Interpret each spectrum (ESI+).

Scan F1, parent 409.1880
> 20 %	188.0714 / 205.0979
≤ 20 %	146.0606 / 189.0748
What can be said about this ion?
Composition C22H25N4O4+; not identified further. Likely class: Indoles and derivatives. RT = 1.1 min.
Ranked candidates for C11H12N2O2 [2M+H]+: Tryptophan, NC(Cc1c[nH]c2ccccc12)C(=O)O, p=0.30; other, p=0.70
Annotated peaks: m/z 205.0979 C11H13N2O2+; m/z 188.0714 C11H10NO2+; m/z 146.0606 C9H8NO+

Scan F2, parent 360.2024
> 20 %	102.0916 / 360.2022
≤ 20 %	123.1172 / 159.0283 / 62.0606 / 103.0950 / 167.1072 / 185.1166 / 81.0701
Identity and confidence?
C17H30NO7+; most likely C17H29NO7 as [M+H]+. No structure assigned. RT = 1.4 min.
Ranked candidates for C17H29NO7 [M+H]+: CC1(C)CC(OC(=O)CC(CC(=O)O)C(=O)O)CC(C)(C)N1CCO (in silico), p=0.13; other, p=0.87
Annotated peaks: m/z 360.2022 C17H30NO7+ (precursor); m/z 185.1166 C10H17O3+; m/z 167.1072 C10H15O2+; m/z 159.0283 C6H7O5+; m/z 123.1172 C9H15+; m/z 102.0916 C5H12NO+; m/z 81.0701 C6H9+; m/z 62.0606 C2H8NO+

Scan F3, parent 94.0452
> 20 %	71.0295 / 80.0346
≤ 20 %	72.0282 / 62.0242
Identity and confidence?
Not annotated. RT = 1.5 min

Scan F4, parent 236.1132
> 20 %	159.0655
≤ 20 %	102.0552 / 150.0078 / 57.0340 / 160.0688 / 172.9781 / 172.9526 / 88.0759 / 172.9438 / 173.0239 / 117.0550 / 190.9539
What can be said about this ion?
triacetin, CC(=O)OCC(COC(C)=O)OC(C)=O; C9H14O6, [M+NH4]+. No standard was run. RT = 1.6 min.
Ranked candidates for C9H14O6 [M+NH4]+: triacetin, CC(=O)OCC(COC(C)=O)OC(C)=O, p=0.90; other, p=0.10
Annotated peaks: m/z 159.0655 C7H11O4+ (loss of C2H7NO2); m/z 117.0550 C5H9O3+; m/z 57.0340 C3H5O+

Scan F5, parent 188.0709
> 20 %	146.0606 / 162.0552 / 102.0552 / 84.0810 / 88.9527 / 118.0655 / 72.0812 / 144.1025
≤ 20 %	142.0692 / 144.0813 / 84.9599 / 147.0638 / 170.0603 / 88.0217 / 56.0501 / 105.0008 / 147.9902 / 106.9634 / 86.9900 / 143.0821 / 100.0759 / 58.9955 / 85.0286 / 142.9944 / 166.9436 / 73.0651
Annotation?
Composition C11H10NO2+; not identified further. RT = 1.6 min.
Annotated peaks: m/z 170.0603 C11H8NO+ (loss of H2O); m/z 162.0552 C9H8NO2+ (loss of C2H2); m/z 146.0606 C9H8NO+ (loss of C2H2O); m/z 144.0813 C10H10N+ (loss of CO2); m/z 118.0655 C8H8N+ (loss of C3H2O2); m/z 85.0286 C4H5O2+; m/z 56.0501 C3H6N+

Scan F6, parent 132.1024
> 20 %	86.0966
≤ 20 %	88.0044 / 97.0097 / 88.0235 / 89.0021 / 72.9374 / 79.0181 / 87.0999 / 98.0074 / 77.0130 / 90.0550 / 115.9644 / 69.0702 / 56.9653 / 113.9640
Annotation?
C6H14NO2+; most likely C6H13NO2 as [M+H]+. No structure assigned. RT = 1.6 min.
Ranked candidates for C6H13NO2 [M+H]+: Leucine, CC(C)CC(N)C(=O)O, p=0.13; Isoleucine, CCC(C)C(N)C(=O)O, p=0.06; Norleucine, CCCCC(N)C(=O)O, p=0.04; other, p=0.77
Annotated peaks: m/z 90.0550 C3H8NO2+ (loss of C3H6); m/z 86.0966 C5H12N+ (loss of CH2O2); m/z 69.0702 C5H9+ (loss of CH5NO2)

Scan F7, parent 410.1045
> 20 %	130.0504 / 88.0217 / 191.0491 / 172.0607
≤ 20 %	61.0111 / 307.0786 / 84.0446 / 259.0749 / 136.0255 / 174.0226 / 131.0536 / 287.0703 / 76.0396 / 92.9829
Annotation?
C14H24N3O7S2+; most likely C14H23N3O7S2 as [M+H]+. No structure assigned. RT = 1.6 min.
Ranked candidates for C14H23N3O7S2 [M+H]+: CSCSCC(NC(=O)CCC(NC(C)=O)C(=O)O)C(=O)NCC(=O)O (in silico), p=0.21; CSCSCC(NC(=O)C(CCC(=O)O)NC(C)=O)C(=O)NCC(=O)O, p=0.08; other, p=0.71
Annotated peaks: m/z 307.0786 C11H19N2O4S2+; m/z 287.0703 C11H15N2O5S+; m/z 259.0749 C10H15N2O4S+; m/z 174.0226 C6H8NO3S+; m/z 172.0607 C7H10NO4+; m/z 130.0504 C5H8NO3+; m/z 88.0217 C3H6NS+; m/z 84.0446 C4H6NO+; m/z 76.0396 C2H6NO2+; m/z 61.0111 C2H5S+

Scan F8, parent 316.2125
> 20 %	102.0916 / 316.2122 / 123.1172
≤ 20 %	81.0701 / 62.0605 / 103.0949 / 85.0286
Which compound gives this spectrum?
C16H30NO5+; most likely C16H29NO5 as [M+H]+. No structure assigned. Likely class: Fatty Acyls. RT = 1.6 min.
Ranked candidates for C16H29NO5 [M+H]+: COC(=O)CCC(=O)OCCN1C(C)(C)CC(O)CC1(C)C, p=0.11; CC1(C)CC(OC(=O)CCCC(=O)O)CC(C)(C)N1CCO (in silico), p=0.03; COC(=O)CCC(=O)OC1CC(C)(C)N(CCO)C(C)(C)C1 (in silico), p=0.03; other, p=0.83
Annotated peaks: m/z 316.2122 C16H30NO5+ (precursor); m/z 123.1172 C9H15+; m/z 102.0916 C5H12NO+; m/z 85.0286 C4H5O2+; m/z 81.0701 C6H9+; m/z 62.0605 C2H8NO+

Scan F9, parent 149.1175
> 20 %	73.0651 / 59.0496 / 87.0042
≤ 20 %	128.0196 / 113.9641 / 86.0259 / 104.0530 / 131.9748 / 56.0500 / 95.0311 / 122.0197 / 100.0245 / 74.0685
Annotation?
C7H17O3+; most likely C7H16O3 as [M+H]+. No structure assigned. Likely class: Organooxygen compounds. RT = 1.7 min.
Ranked candidates for C7H16O3 [M+H]+: 1-(1-methoxypropan-2-yloxy)propan-2-ol, COCC(C)OCC(C)O, p=0.13; 2-(2-methoxypropoxy)propan-1-ol, COC(C)COC(C)CO, p=0.05; other, p=0.82
Annotated peaks: m/z 73.0651 C4H9O+ (loss of C3H8O2); m/z 59.0496 C3H7O+ (loss of C4H10O2)

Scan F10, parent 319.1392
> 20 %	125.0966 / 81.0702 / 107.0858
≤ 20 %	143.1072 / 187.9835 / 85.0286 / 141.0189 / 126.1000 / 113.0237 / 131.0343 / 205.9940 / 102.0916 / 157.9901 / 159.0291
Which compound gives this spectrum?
Composition C14H23O8+; not identified further. RT = 1.7 min.
Annotated peaks: m/z 159.0291 C6H7O5+; m/z 143.1072 C8H15O2+; m/z 141.0189 C6H5O4+; m/z 131.0343 C5H7O4+; m/z 125.0966 C8H13O+; m/z 113.0237 C5H5O3+; m/z 107.0858 C8H11+; m/z 85.0286 C4H5O2+; m/z 81.0702 C6H9+

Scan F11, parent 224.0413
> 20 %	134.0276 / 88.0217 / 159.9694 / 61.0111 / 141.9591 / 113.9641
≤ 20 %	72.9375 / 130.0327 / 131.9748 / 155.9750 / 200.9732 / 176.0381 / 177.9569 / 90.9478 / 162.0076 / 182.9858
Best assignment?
C7H14NO3S2+; most likely C7H13NO3S2 as [M+H]+. No structure assigned. Likely class: Carboxylic acids and derivatives. RT = 1.7 min.
Ranked candidates for C7H13NO3S2 [M+H]+: 2-acetamido-3-(methylsulfanylmethylsulfanyl)propanoic acid, CSCSCC(NC(C)=O)C(=O)O, p=0.41; 2-acetamido-4-(methyldisulfanyl)butanoic acid, CSSCCC(NC(C)=O)C(=O)O, p=0.04; other, p=0.55
Annotated peaks: m/z 176.0381 C6H10NO3S+ (loss of CH4S); m/z 134.0276 C4H8NO2S+ (loss of C3H6OS); m/z 131.9748 C3H2NO3S+ (loss of C4H12S); m/z 130.0327 C5H8NOS+ (loss of C2H6O2S); m/z 113.9641 C3NO2S+; m/z 88.0217 C3H6NS+; m/z 61.0111 C2H5S+

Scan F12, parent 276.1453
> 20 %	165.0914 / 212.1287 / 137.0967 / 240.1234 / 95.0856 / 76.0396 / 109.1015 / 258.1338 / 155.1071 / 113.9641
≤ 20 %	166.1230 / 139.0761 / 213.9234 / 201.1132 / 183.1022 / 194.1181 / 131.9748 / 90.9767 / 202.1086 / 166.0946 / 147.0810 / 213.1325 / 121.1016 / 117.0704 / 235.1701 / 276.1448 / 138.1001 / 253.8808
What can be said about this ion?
C12H22NO6+; most likely C12H21NO6 as [M+H]+. No structure assigned. RT = 1.7 min.
Annotated peaks: m/z 276.1448 C12H22NO6+ (precursor); m/z 258.1338 C12H20NO5+ (loss of H2O); m/z 240.1234 C12H18NO4+ (loss of 2 H2O); m/z 212.1287 C11H18NO3+ (loss of CH2O2 + H2O); m/z 202.1086 C9H16NO4+ (loss of C3H6O2); m/z 201.1132 C10H17O4+ (loss of C2H5NO2); m/z 194.1181 C11H16NO2+ (loss of CH6O4); m/z 183.1022 C10H15O3+ (loss of C2H7NO3); m/z 166.1230 C10H16NO+; m/z 165.0914 C10H13O2+; m/z 155.1071 C9H15O2+; m/z 147.0810 C10H11O+; m/z 139.0761 C8H11O2+; m/z 137.0967 C9H13O+; m/z 121.1016 C9H13+; m/z 117.0704 C9H9+; m/z 109.1015 C8H13+; m/z 95.0856 C7H11+; m/z 76.0396 C2H6NO2+

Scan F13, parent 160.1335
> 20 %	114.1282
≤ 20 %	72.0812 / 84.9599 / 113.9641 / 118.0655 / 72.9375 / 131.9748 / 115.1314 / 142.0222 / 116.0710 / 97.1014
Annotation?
Composition C8H18NO2+; not identified further. Likely class: Carboxylic acids and derivatives. RT = 1.7 min.
Annotated peaks: m/z 116.0710 C5H10NO2+ (loss of C3H8); m/z 114.1282 C7H16N+ (loss of CH2O2); m/z 97.1014 C7H13+ (loss of CH5NO2); m/z 72.0812 C4H10N+ (loss of C4H8O2)

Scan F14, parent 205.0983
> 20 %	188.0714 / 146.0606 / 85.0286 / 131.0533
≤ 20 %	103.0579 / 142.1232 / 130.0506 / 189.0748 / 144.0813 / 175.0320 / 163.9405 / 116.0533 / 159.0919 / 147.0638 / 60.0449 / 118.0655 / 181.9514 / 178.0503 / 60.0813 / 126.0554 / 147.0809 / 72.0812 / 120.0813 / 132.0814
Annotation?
C11H13N2O2+; most likely C11H12N2O2 as [M+H]+. No structure assigned. RT = 1.8 min.
Ranked candidates for C11H12N2O2 [M+H]+: Tryptophan, NC(Cc1c[nH]c2ccccc12)C(=O)O, p=0.38; 2-(1H-indol-3-ylmethylamino)acetic acid, O=C(O)CNCc1c[nH]c2ccccc12, p=0.04; other, p=0.58
Annotated peaks: m/z 188.0714 C11H10NO2+ (loss of NH3); m/z 159.0919 C10H11N2+ (loss of CH2O2); m/z 147.0809 C10H11O+ (loss of CH2N2O); m/z 146.0606 C9H8NO+ (loss of C2H5NO); m/z 144.0813 C10H10N+ (loss of CH3NO2); m/z 132.0814 C9H10N+ (loss of C2H3NO2); m/z 126.0554 C6H8NO2+ (loss of C5H5N); m/z 120.0813 C8H10N+ (loss of C3H3NO2); m/z 118.0655 C8H8N+ (loss of C3H5NO2); m/z 85.0286 C4H5O2+; m/z 60.0449 C2H6NO+

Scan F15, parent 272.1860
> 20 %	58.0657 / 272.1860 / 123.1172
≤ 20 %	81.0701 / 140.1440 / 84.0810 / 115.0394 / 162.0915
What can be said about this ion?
C14H26NO4+; most likely C14H25NO4 as [M+H]+. No structure assigned. Likely class: Fatty Acyls. RT = 1.8 min.
Ranked candidates for C14H25NO4 [M+H]+: COC(=O)CCC(=O)OC1CC(C)(C)NC(C)(C)C1, p=0.25; CC1(C)CC(OC(=O)CCCC(=O)O)CC(C)(C)N1, p=0.23; CC(CC(=O)OC1CC(C)(C)NC(C)(C)C1)C(=O)O, p=0.04; other, p=0.48
Annotated peaks: m/z 272.1860 C14H26NO4+ (precursor); m/z 140.1440 C9H18N+; m/z 123.1172 C9H15+; m/z 115.0394 C5H7O3+; m/z 84.0810 C5H10N+; m/z 81.0701 C6H9+; m/z 58.0657 C3H8N+

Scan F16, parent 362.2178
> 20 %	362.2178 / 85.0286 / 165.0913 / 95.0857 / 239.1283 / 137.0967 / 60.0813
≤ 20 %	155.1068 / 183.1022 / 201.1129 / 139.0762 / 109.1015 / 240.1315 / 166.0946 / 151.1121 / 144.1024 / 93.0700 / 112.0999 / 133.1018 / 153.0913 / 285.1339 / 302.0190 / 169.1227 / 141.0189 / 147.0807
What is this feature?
Lipid CAR 10:1;O3 (C17H31NO7, [M+H]+); chains and positions are not fixed. RT = 1.8 min.
Annotated peaks: m/z 362.2178 C17H32NO7+ (precursor); m/z 285.1339 C14H21O6+ (loss of C3H11NO); m/z 201.1129 C10H17O4+; m/z 183.1022 C10H15O3+; m/z 169.1227 C10H17O2+; m/z 165.0913 C10H13O2+; m/z 155.1068 C9H15O2+; m/z 153.0913 C9H13O2+; m/z 151.1121 C10H15O+; m/z 147.0807 C10H11O+; m/z 144.1024 C7H14NO2+; m/z 141.0189 C6H5O4+; m/z 139.0762 C8H11O2+; m/z 137.0967 C9H13O+; m/z 133.1018 C10H13+; m/z 109.1015 C8H13+; m/z 95.0857 C7H11+; m/z 93.0700 C7H9+; m/z 85.0286 C4H5O2+; m/z 60.0813 C3H10N+

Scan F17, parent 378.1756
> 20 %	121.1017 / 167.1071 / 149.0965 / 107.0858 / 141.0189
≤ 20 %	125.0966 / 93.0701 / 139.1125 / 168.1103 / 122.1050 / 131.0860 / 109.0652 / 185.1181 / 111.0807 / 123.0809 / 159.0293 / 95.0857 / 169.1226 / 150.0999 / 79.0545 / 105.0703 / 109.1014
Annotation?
C16H28NO9+; most likely C16H24O9 as [M+NH4]+. No structure assigned. RT = 1.9 min.
Annotated peaks: m/z 185.1181 C10H17O3+; m/z 169.1226 C10H17O2+; m/z 167.1071 C10H15O2+; m/z 159.0293 C6H7O5+; m/z 149.0965 C10H13O+; m/z 141.0189 C6H5O4+; m/z 139.1125 C9H15O+; m/z 131.0860 C10H11+; m/z 125.0966 C8H13O+; m/z 123.0809 C8H11O+; m/z 121.1017 C9H13+; m/z 111.0807 C7H11O+; m/z 109.1014 C8H13+; m/z 109.0652 C7H9O+; m/z 107.0858 C8H11+; m/z 105.0703 C8H9+; m/z 95.0857 C7H11+; m/z 93.0701 C7H9+; m/z 79.0545 C6H7+

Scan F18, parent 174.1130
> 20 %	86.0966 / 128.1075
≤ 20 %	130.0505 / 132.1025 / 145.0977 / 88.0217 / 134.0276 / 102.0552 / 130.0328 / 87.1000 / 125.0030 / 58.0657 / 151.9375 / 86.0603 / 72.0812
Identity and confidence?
C8H16NO3+; most likely C8H15NO3 as [M+H]+. No structure assigned. Likely class: Carboxylic acids and derivatives. RT = 1.9 min.
Ranked candidates for C8H15NO3 [M+H]+: N-acetyl-l-leucine, CC(=O)NC(CC(C)C)C(=O)O, p=0.41; N-Acetyl-allo-isoleucine, CCC(C)C(NC(C)=O)C(=O)O, p=0.07; N-acetyl-d-norleucine, CCCCC(NC(C)=O)C(=O)O, p=0.06; other, p=0.46
Annotated peaks: m/z 132.1025 C6H14NO2+ (loss of C2H2O); m/z 130.0505 C5H8NO3+ (loss of C3H8); m/z 128.1075 C7H14NO+ (loss of CH2O2); m/z 102.0552 C4H8NO2+ (loss of C4H8O); m/z 86.0966 C5H12N+ (loss of C3H4O3); m/z 86.0603 C4H8NO+ (loss of C4H8O2); m/z 72.0812 C4H10N+; m/z 58.0657 C3H8N+

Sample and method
Sample origin: Mus musculus
MS platform: Q Exactive
Preparation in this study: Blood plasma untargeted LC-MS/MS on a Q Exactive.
Time: 10 weeks
Material: blood plasma
Project: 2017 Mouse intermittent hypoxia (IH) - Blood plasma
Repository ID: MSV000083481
